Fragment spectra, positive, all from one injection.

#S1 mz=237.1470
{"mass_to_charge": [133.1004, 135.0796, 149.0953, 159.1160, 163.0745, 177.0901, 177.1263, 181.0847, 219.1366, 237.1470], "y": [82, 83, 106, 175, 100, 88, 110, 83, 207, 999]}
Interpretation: The ion is C14H21O3+. It comes off at 384 s.
Annotated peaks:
133.1004 = C10H13+
135.0796 = C9H11O+
149.0953 = C10H13O+ loss of C4H8O2
159.1160 = C12H15+ loss of C2H6O3
163.0745 = C10H11O2+ loss of C4H10O
177.0901 = C11H13O2+ loss of C3H8O
177.1263 = C12H17O+ loss of C2H4O2
181.0847 = C10H13O3+ loss of C4H8
219.1366 = C14H19O2+ loss of H2O
237.1470 = precursor

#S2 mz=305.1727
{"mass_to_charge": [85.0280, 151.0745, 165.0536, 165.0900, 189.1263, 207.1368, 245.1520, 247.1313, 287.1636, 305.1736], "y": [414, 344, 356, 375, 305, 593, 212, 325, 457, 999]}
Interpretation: The ion is C18H25O4+. It comes off at 390 s.
Annotated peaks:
85.0280 = C4H5O2+
151.0745 = C9H11O2+
165.0536 = C9H9O3+
165.0900 = C10H13O2+
189.1263 = C13H17O+
207.1368 = C13H19O2+ loss of C5H6O2
245.1520 = C16H21O2+ loss of C2H4O2
247.1313 = C15H19O3+ loss of C3H6O
305.1736 = precursor

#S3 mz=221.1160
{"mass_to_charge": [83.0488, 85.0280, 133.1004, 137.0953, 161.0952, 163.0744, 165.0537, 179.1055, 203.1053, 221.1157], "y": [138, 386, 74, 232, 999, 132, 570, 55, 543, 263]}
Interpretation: The ion is C13H17O3+. It comes off at 381 s.
Annotated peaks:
83.0488 = C5H7O+
85.0280 = C4H5O2+
133.1004 = C10H13+ loss of C3H4O3
137.0953 = C9H13O+ loss of C4H4O2
161.0952 = C11H13O+ loss of C2H4O2
163.0744 = C10H11O2+ loss of C3H6O
165.0537 = C9H9O3+ loss of C4H8
179.1055 = C11H15O2+ loss of C2H2O
203.1053 = C13H15O2+ loss of H2O
221.1157 = precursor

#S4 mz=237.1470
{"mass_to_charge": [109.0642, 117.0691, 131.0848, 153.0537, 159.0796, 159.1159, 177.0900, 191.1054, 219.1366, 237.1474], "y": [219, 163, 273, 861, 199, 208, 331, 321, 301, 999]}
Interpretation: The ion is C14H21O3+. It comes off at 390 s.
Annotated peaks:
109.0642 = C7H9O+
117.0691 = C9H9+
131.0848 = C10H11+
153.0537 = C8H9O3+ loss of C6H12
159.0796 = C11H11O+ loss of C3H10O2
159.1159 = C12H15+ loss of C2H6O3
177.0900 = C11H13O2+ loss of C3H8O
191.1054 = C12H15O2+ loss of C2H6O
219.1366 = C14H19O2+ loss of H2O
237.1474 = precursor

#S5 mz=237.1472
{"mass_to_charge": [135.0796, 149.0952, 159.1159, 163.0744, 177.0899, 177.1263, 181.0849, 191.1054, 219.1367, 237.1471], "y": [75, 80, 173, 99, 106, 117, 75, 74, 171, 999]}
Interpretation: Ion C14H21O3+, likely [M+H]+ of C14H20O3; structure open. It comes off at 369 s.
Annotated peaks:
135.0796 = C9H11O+
149.0952 = C10H13O+ loss of C4H8O2
159.1159 = C12H15+ loss of C2H6O3
163.0744 = C10H11O2+ loss of C4H10O
177.0899 = C11H13O2+ loss of C3H8O
177.1263 = C12H17O+ loss of C2H4O2
181.0849 = C10H13O3+ loss of C4H8
191.1054 = C12H15O2+ loss of C2H6O
219.1367 = C14H19O2+ loss of H2O
237.1471 = precursor

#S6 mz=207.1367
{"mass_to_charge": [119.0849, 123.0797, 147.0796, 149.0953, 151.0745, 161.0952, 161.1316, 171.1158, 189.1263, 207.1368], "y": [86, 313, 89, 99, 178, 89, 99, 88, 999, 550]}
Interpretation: The ion is C13H19O2+. It comes off at 369 s.
Annotated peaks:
119.0849 = C9H11+ loss of C4H8O2
123.0797 = C8H11O+ loss of C5H8O
147.0796 = C10H11O+ loss of C3H8O
149.0953 = C10H13O+ loss of C3H6O
151.0745 = C9H11O2+ loss of C4H8
161.0952 = C11H13O+ loss of C2H6O
161.1316 = C12H17+ loss of CH2O2
171.1158 = C13H15+ loss of 2 H2O
189.1263 = C13H17O+ loss of H2O
207.1368 = precursor

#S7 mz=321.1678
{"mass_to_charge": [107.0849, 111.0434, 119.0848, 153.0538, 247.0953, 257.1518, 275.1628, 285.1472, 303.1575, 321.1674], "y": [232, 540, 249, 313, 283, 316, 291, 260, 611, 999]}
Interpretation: The ion is C18H25O5+. It comes off at 365 s.
Annotated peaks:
107.0849 = C8H11+
111.0434 = C6H7O2+
119.0848 = C9H11+
153.0538 = C8H9O3+
247.0953 = C14H15O4+ loss of C4H10O
257.1518 = C17H21O2+ loss of CH2O2 + H2O
275.1628 = C17H23O3+ loss of CH2O2
285.1472 = C18H21O3+ loss of 2 H2O
303.1575 = C18H23O4+ loss of H2O
321.1674 = precursor

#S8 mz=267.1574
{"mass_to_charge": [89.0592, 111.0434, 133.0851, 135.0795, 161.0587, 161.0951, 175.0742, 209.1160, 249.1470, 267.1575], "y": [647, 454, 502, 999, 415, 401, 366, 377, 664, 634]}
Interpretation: The ion is C15H23O4+. It comes off at 385 s.
Annotated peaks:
111.0434 = C6H7O2+
135.0795 = C9H11O+
161.0951 = C11H13O+
209.1160 = C12H17O3+ loss of C3H6O
249.1470 = C15H21O3+ loss of H2O
267.1575 = precursor

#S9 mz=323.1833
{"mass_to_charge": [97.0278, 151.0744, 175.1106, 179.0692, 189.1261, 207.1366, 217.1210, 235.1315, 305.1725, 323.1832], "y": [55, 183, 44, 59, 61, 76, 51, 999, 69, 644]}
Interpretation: The ion is C18H27O5+. It comes off at 385 s.
Annotated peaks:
97.0278 = C5H5O2+
151.0744 = C9H11O2+
175.1106 = C12H15O+
179.0692 = C10H11O3+
189.1261 = C13H17O+
207.1366 = C13H19O2+
217.1210 = C14H17O2+
235.1315 = C14H19O3+ loss of C4H8O2
305.1725 = C18H25O4+ loss of H2O
323.1832 = precursor

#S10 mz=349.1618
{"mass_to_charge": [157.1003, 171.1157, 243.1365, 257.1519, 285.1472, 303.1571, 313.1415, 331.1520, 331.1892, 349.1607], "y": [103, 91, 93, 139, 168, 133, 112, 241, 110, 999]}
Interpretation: Ion C19H25O6+, likely [M+H]+ of C19H24O6; structure open. It comes off at 365 s.
Annotated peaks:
157.1003 = C12H13+
171.1157 = C13H15+
243.1365 = C16H19O2+
257.1519 = C17H21O2+ loss of C2H4O4
285.1472 = C18H21O3+ loss of CH2O2 + H2O
303.1571 = C18H23O4+ loss of CH2O2
313.1415 = C19H21O4+ loss of 2 H2O
331.1520 = C19H23O5+ loss of H2O
349.1607 = precursor

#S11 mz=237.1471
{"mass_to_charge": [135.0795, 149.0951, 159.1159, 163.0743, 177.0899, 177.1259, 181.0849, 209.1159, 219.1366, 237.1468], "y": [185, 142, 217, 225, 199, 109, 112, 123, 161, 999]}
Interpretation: Ion C14H21O3+, likely [M+H]+ of C14H20O3; structure open. It comes off at 398 s.
Annotated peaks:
135.0795 = C9H11O+
149.0951 = C10H13O+ loss of C4H8O2
159.1159 = C12H15+ loss of C2H6O3
163.0743 = C10H11O2+ loss of C4H10O
177.0899 = C11H13O2+ loss of C3H8O
177.1259 = C12H17O+ loss of C2H4O2
181.0849 = C10H13O3+ loss of C4H8
209.1159 = C12H17O3+ loss of C2H4
219.1366 = C14H19O2+ loss of H2O
237.1468 = precursor

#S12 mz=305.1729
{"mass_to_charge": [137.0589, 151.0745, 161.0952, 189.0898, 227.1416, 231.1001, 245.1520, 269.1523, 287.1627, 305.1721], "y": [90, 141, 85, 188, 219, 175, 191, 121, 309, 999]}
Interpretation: The ion is C18H25O4+. It comes off at 396 s.
Annotated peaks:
137.0589 = C8H9O2+
151.0745 = C9H11O2+
161.0952 = C11H13O+
189.0898 = C12H13O2+
227.1416 = C16H19O+ loss of C2H6O3
231.1001 = C14H15O3+ loss of C4H10O
245.1520 = C16H21O2+ loss of C2H4O2
269.1523 = C18H21O2+ loss of 2 H2O
287.1627 = C18H23O3+ loss of H2O
305.1721 = precursor

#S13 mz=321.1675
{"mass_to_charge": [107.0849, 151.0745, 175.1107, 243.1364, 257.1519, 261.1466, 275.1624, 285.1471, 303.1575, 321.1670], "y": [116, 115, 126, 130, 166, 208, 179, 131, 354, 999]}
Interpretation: Ion C18H25O5+, likely [M+H]+ of C18H24O5; structure open. It comes off at 388 s.
Annotated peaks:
107.0849 = C8H11+
151.0745 = C9H11O2+
175.1107 = C12H15O+
243.1364 = C16H19O2+ loss of C2H6O3
257.1519 = C17H21O2+ loss of CH2O2 + H2O
261.1466 = C16H21O3+ loss of C2H4O2
275.1624 = C17H23O3+ loss of CH2O2
285.1471 = C18H21O3+ loss of 2 H2O
303.1575 = C18H23O4+ loss of H2O
321.1670 = precursor

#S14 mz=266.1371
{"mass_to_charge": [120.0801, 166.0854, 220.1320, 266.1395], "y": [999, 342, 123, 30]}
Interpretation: The ion is C14H20NO4+. Likely class: Carboxylic acids and derivatives. It comes off at 373 s.
Annotated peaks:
120.0801 = C8H10N+
166.0854 = C9H12NO2+
220.1320 = C13H18NO2+ loss of CH2O2
266.1395 = precursor

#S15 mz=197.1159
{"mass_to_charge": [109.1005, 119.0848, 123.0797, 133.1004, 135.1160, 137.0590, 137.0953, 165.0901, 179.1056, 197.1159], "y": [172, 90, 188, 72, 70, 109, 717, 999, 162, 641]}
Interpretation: The ion is C11H17O3+. It comes off at 398 s.
Annotated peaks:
109.1005 = C8H13+ loss of C3H4O3
119.0848 = C9H11+ loss of C2H6O3
123.0797 = C8H11O+ loss of C3H6O2
133.1004 = C10H13+ loss of CH2O2 + H2O
135.1160 = C10H15+ loss of CH2O3
137.0590 = C8H9O2+ loss of C3H8O
137.0953 = C9H13O+ loss of C2H4O2
165.0901 = C10H13O2+ loss of CH4O
179.1056 = C11H15O2+ loss of H2O
197.1159 = precursor

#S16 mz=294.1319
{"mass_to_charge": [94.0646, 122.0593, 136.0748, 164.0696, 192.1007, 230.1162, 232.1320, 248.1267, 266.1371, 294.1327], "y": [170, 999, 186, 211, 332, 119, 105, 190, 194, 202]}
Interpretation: The ion is C15H20NO5+. It comes off at 381 s.
Annotated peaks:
94.0646 = C6H8N+
122.0593 = C7H8NO+
136.0748 = C8H10NO+
164.0696 = C9H10NO2+
192.1007 = C11H14NO2+
230.1162 = C14H16NO2+ loss of CH2O2 + H2O
232.1320 = C14H18NO2+ loss of CH2O3
248.1267 = C14H18NO3+ loss of CH2O2
266.1371 = C14H20NO4+ loss of CO
294.1327 = precursor

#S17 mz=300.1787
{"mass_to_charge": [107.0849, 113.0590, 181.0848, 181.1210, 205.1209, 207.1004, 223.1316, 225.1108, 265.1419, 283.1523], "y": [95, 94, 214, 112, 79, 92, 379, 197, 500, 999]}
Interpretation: Ion C15H26NO5+, likely [M+NH4]+ of C15H22O5; structure open. It comes off at 393 s.
Annotated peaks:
107.0849 = C8H11+
113.0590 = C6H9O2+
181.0848 = C10H13O3+
181.1210 = C11H17O2+
205.1209 = C13H17O2+ loss of C2H9NO3
207.1004 = C12H15O3+ loss of C3H11NO2
223.1316 = C13H19O3+ loss of C2H7NO2
225.1108 = C12H17O4+ loss of C3H9NO
265.1419 = C15H21O4+ loss of H2O + NH3
283.1523 = C15H23O5+ loss of NH3

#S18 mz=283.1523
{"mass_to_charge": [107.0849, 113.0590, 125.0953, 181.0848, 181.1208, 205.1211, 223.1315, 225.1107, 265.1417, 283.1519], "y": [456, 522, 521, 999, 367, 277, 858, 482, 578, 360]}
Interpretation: The ion is C15H23O5+. It comes off at 376 s.
Annotated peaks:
107.0849 = C8H11+
113.0590 = C6H9O2+
125.0953 = C8H13O+
181.0848 = C10H13O3+
181.1208 = C11H17O2+
205.1211 = C13H17O2+ loss of C2H6O3
223.1315 = C13H19O3+ loss of C2H4O2
225.1107 = C12H17O4+ loss of C3H6O
265.1417 = C15H21O4+ loss of H2O
283.1519 = precursor

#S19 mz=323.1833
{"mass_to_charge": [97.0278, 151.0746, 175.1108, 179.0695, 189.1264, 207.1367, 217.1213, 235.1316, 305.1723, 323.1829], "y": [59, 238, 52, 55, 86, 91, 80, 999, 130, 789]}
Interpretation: The ion is C18H27O5+. It comes off at 391 s.
Annotated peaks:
97.0278 = C5H5O2+
151.0746 = C9H11O2+
175.1108 = C12H15O+
179.0695 = C10H11O3+
189.1264 = C13H17O+
207.1367 = C13H19O2+
217.1213 = C14H17O2+
235.1316 = C14H19O3+ loss of C4H8O2
305.1723 = C18H25O4+ loss of H2O
323.1829 = precursor

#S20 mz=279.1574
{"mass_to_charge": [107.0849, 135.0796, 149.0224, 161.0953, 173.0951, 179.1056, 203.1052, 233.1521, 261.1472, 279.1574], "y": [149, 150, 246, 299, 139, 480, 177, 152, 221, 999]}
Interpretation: The ion is C16H23O4+. It comes off at 387 s.
Annotated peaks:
107.0849 = C8H11+
135.0796 = C9H11O+
149.0224 = C8H5O3+
161.0953 = C11H13O+
173.0951 = C12H13O+
179.1056 = C11H15O2+
203.1052 = C13H15O2+ loss of C3H8O2
233.1521 = C15H21O2+ loss of CH2O2
261.1472 = C16H21O3+ loss of H2O
279.1574 = precursor

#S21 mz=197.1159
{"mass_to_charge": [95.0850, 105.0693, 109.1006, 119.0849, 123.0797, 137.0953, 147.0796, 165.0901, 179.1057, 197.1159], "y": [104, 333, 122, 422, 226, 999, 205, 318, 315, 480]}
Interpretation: The ion is C11H17O3+. It comes off at 374 s.
Annotated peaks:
95.0850 = C7H11+
105.0693 = C8H9+ loss of C3H8O3
109.1006 = C8H13+ loss of C3H4O3
119.0849 = C9H11+ loss of C2H6O3
123.0797 = C8H11O+ loss of C3H6O2
137.0953 = C9H13O+ loss of C2H4O2
147.0796 = C10H11O+ loss of CH6O2
165.0901 = C10H13O2+ loss of CH4O
179.1057 = C11H15O2+ loss of H2O
197.1159 = precursor

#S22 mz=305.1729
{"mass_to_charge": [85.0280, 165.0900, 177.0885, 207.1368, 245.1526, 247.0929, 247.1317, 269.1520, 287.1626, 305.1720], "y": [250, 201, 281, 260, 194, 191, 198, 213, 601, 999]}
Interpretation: The ion is C18H25O4+. It comes off at 380 s.
Annotated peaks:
85.0280 = C4H5O2+
165.0900 = C10H13O2+
207.1368 = C13H19O2+ loss of C5H6O2
245.1526 = C16H21O2+ loss of C2H4O2
247.1317 = C15H19O3+ loss of C3H6O
269.1520 = C18H21O2+ loss of 2 H2O
287.1626 = C18H23O3+ loss of H2O
305.1720 = precursor

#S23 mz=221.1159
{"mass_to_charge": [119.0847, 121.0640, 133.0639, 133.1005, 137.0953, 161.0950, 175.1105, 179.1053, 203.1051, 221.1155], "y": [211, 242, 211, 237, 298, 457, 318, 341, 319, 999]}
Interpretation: The ion is C13H17O3+. It comes off at 363 s.
Annotated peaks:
119.0847 = C9H11+
121.0640 = C8H9O+
133.0639 = C9H9O+ loss of C4H8O2
133.1005 = C10H13+ loss of C3H4O3
137.0953 = C9H13O+ loss of C4H4O2
161.0950 = C11H13O+ loss of C2H4O2
175.1105 = C12H15O+ loss of CH2O2
179.1053 = C11H15O2+ loss of C2H2O
203.1051 = C13H15O2+ loss of H2O
221.1155 = precursor

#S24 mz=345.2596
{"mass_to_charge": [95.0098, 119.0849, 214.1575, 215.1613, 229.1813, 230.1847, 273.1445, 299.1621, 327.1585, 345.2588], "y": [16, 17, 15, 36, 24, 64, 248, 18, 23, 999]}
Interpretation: Unassigned. It comes off at 389 s.

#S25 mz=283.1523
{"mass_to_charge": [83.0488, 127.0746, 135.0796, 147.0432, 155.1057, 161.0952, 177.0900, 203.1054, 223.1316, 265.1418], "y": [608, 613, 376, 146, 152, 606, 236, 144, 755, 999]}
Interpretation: The ion is C15H23O5+. It comes off at 362 s.
Annotated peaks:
83.0488 = C5H7O+
127.0746 = C7H11O2+
135.0796 = C9H11O+
147.0432 = C9H7O2+
155.1057 = C9H15O2+
161.0952 = C11H13O+
177.0900 = C11H13O2+
203.1054 = C13H15O2+ loss of C2H8O3
223.1316 = C13H19O3+ loss of C2H4O2
265.1418 = C15H21O4+ loss of H2O

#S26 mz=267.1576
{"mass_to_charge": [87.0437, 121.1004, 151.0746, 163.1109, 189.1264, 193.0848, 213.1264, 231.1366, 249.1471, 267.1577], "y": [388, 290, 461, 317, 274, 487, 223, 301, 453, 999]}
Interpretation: Ion C15H23O4+, likely [M+H]+ of C15H22O4; structure open. It comes off at 370 s.
Annotated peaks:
87.0437 = C4H7O2+
121.1004 = C9H13+
151.0746 = C9H11O2+
163.1109 = C11H15O+
189.1264 = C13H17O+ loss of C2H6O3
193.0848 = C11H13O3+ loss of C4H10O
213.1264 = C15H17O+ loss of 3 H2O
231.1366 = C15H19O2+ loss of 2 H2O
249.1471 = C15H21O3+ loss of H2O
267.1577 = precursor

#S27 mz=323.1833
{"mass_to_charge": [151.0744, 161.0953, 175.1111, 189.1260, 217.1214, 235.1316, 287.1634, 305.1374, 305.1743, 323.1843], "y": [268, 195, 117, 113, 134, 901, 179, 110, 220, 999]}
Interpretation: The ion is C18H27O5+. It comes off at 397 s.
Annotated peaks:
151.0744 = C9H11O2+
161.0953 = C11H13O+
175.1111 = C12H15O+
189.1260 = C13H17O+
217.1214 = C14H17O2+
235.1316 = C14H19O3+ loss of C4H8O2
323.1843 = precursor

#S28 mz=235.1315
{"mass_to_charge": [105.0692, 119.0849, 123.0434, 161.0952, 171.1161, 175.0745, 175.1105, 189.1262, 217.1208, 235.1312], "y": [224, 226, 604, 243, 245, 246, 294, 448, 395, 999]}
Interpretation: The ion is C14H19O3+. Possibly an in-source product of S27. It comes off at 399 s.
Annotated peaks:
105.0692 = C8H9+
119.0849 = C9H11+
123.0434 = C7H7O2+
161.0952 = C11H13O+ loss of C3H6O2
171.1161 = C13H15+ loss of CH2O2 + H2O
175.0745 = C11H11O2+ loss of C3H8O
175.1105 = C12H15O+ loss of C2H4O2
189.1262 = C13H17O+ loss of CH2O2
217.1208 = C14H17O2+ loss of H2O
235.1312 = precursor

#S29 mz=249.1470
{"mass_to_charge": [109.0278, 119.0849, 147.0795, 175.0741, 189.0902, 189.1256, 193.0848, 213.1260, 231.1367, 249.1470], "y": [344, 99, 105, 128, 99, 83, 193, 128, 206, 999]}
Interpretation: Ion C15H21O3+, likely [M+H]+ of C15H20O3; structure open. It comes off at 378 s.
Annotated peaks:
109.0278 = C6H5O2+
119.0849 = C9H11+
147.0795 = C10H11O+
175.0741 = C11H11O2+ loss of C4H10O
189.0902 = C12H13O2+ loss of C3H8O
189.1256 = C13H17O+ loss of C2H4O2
193.0848 = C11H13O3+ loss of C4H8
213.1260 = C15H17O+ loss of 2 H2O
231.1367 = C15H19O2+ loss of H2O
249.1470 = precursor

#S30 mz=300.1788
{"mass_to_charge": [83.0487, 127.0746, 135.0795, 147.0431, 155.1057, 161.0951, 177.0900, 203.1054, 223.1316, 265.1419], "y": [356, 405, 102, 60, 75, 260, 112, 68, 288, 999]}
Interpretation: The ion is C15H26NO5+. It comes off at 362 s.
Annotated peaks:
83.0487 = C5H7O+
127.0746 = C7H11O2+
135.0795 = C9H11O+
147.0431 = C9H7O2+
155.1057 = C9H15O2+
161.0951 = C11H13O+
203.1054 = C13H15O2+ loss of C2H11NO3
223.1316 = C13H19O3+ loss of C2H7NO2
265.1419 = C15H21O4+ loss of H2O + NH3

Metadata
Source given for the study: environmental samples
Acquired on: Q Exactive
Preparation in this study: Seawater DOM extracted by PPL solid-phase extraction; aerosol samples collected on filters; LC-MS/MS on Q Exactive; 10 uL injection for DOM.
Study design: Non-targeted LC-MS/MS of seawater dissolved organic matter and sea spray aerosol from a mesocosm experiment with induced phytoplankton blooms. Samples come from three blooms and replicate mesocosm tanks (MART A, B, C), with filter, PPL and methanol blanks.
Setting: BEAST 2018 mesocosm experiment
Extract: PPL solid-phase extraction
Bloom: 3
Material: seawater dissolved organic matter
Title: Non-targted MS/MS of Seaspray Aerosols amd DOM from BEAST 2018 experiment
